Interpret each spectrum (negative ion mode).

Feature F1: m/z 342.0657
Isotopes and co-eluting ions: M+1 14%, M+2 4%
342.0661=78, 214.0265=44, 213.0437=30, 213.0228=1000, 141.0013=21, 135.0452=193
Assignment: Ion C14H16NO7S-, likely [M-H]- of C14H17NO7S; structure open. Likely class: Carboxylic acids and derivatives. Confidence 0.97. Retention 5.9 min. Energy setting: 30.
Annotated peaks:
  135.0452: C8H7O2-
  213.0228: C9H9O4S- loss of C5H7NO3
  342.0661: C14H16NO7S- (precursor)

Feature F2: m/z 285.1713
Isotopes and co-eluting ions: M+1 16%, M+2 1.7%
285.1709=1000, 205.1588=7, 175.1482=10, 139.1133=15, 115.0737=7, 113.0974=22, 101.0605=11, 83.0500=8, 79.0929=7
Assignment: Composition C15H25O5-; not identified further. Confidence 0.93. Retention 5.9 min. Energy setting: 30.
Annotated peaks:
  83.0500: C5H7O-
  101.0605: C5H9O2- loss of C10H16O3
  113.0974: C7H13O- loss of C8H12O4
  139.1133: C9H15O- loss of C6H10O4
  285.1709: C15H25O5- (precursor)

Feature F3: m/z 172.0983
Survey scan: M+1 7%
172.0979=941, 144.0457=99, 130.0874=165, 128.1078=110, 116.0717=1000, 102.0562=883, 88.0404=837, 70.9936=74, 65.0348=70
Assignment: Ion C8H14NO3-, likely [M-H]- of C8H15NO3; structure open. Likely class: Carboxylic acids and derivatives. Confidence 0.97. Retention 5.9 min. Energy setting: 30.
Chance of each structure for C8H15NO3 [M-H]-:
  3-methyl-2-(propanoylamino)butanoic acid, CCC(=O)NC(C(=O)O)C(C)C (32%)
  none of these (68%)
Annotated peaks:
  88.0404: C3H6NO2- loss of C5H8O
  102.0562: C4H8NO2- loss of C4H6O
  116.0717: C5H10NO2- loss of C3H4O
  128.1078: C7H14NO- loss of CO2
  130.0874: C6H12NO2- loss of C2H2O
  172.0979: C8H14NO3- (precursor)

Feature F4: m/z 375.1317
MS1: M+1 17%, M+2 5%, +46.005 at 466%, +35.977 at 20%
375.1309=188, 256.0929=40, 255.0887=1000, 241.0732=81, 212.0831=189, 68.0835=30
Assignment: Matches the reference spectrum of Riboflavin. Formula C17H20N4O6, ion [M-H]-, structure Cc1cc2nc3c(O)nc(=O)nc-3n(CC(O)C(O)C(O)CO)c2cc1C. No standard was run, so an isomer is possible. (Organoheterocyclic compounds > Pteridines and derivatives). Retention 5.9 min. Energy setting: 30.
Annotated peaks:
  212.0831: C12H10N3O- loss of C5H9NO5
  241.0732: C12H9N4O2- (*n1c2nc(=O)nc(O)c-2nc2cc(C)c(C)cc21)
  255.0887: C13H11N4O2- (*Cn1c2nc(=O)nc(O)c-2nc2cc(C)c(C)cc21)
  375.1309: C17H19N4O6- (precursor)

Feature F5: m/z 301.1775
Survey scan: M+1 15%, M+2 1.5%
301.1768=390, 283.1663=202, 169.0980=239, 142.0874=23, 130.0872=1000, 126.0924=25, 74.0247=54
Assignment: Ion C14H25N2O5-, likely [M-H]- of C14H26N2O5; structure open. Likely class: Carboxylic acids and derivatives. Confidence 1.00. Retention 6.0 min. Energy setting: 30.
Annotated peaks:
  74.0247: C2H4NO2-
  130.0872: C6H12NO2- loss of C8H13NO3
  169.0980: C8H13N2O2- loss of C6H12O3
  283.1663: C14H23N2O4- loss of H2O
  301.1768: C14H25N2O5- (precursor)

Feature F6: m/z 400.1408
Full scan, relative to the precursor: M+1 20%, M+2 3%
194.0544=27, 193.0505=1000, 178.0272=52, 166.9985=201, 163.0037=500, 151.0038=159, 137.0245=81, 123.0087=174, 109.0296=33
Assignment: Formula C21H23NO7 ([M-H]-), rings plus double bonds: 11. No structure assigned. Retention 6.0 min. Energy setting: 30.
Annotated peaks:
  137.0245: C7H5O3-
  193.0505: C10H9O4-

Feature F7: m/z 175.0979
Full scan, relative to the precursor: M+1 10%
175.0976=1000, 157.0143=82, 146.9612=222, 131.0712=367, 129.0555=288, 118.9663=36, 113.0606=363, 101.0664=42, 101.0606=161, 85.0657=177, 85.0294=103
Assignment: Composition C8H15O4-; not identified further. Confidence 1.00. Retention 6.0 min. Energy setting: 30.
Annotated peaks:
  85.0294: C4H5O2- loss of C4H10O2
  85.0657: C5H9O- loss of C3H6O3
  101.0606: C5H9O2- loss of C3H6O2
  113.0606: C6H9O2- loss of C2H6O2
  129.0555: C6H9O3- loss of C2H6O
  131.0712: C6H11O3- loss of C2H4O
  175.0976: C8H15O4- (precursor)

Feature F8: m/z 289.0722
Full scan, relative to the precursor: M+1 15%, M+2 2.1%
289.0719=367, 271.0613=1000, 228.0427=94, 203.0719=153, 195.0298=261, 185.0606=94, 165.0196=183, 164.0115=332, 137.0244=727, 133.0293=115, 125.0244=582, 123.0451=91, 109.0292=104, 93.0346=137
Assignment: Ion C15H13O6-, likely [M-H]- of C15H14O6; structure open. Confidence 0.99. Retention 6.0 min. Energy setting: 30.
Chance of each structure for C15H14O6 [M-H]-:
  2-(4-hydroxyphenyl)-2,4-dihydrochromene-3,3,5,7-tetrol, Oc1ccc(C2Oc3cc(O)cc(O)c3CC2(O)O)cc1 (6%)
  Oc1ccc(C2(O)Oc3cc(O)cc(O)c3CC2O)cc1 (in silico) (5%)
  Leucopelargonidin, Oc1ccc(C2Oc3cc(O)cc(O)c3C(O)C2O)cc1 (5%)
  3-(4-hydroxyphenyl)-2,4-dihydrochromene-2,3,5,7-tetrol, Oc1ccc(C2(O)Cc3c(O)cc(O)cc3OC2O)cc1 (3%)
  none of these (81%)
Annotated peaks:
  93.0346: C6H5O- loss of C9H8O5
  109.0292: C6H5O2- loss of C9H8O4
  123.0451: C7H7O2- loss of C8H6O4
  125.0244: C6H5O3- loss of C9H8O3
  133.0293: C8H5O2- loss of C7H8O4
  137.0244: C7H5O3- loss of C8H8O3
  165.0196: C8H5O4- loss of C7H8O2
  185.0606: C12H9O2- loss of C3H4O4
  195.0298: C9H7O5- loss of C6H6O
  203.0719: C12H11O3- loss of C3H2O3
  271.0613: C15H11O5- loss of H2O
  289.0719: C15H13O6- (precursor)

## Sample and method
Instrument: Thermo Scientific Q Exactive Plus
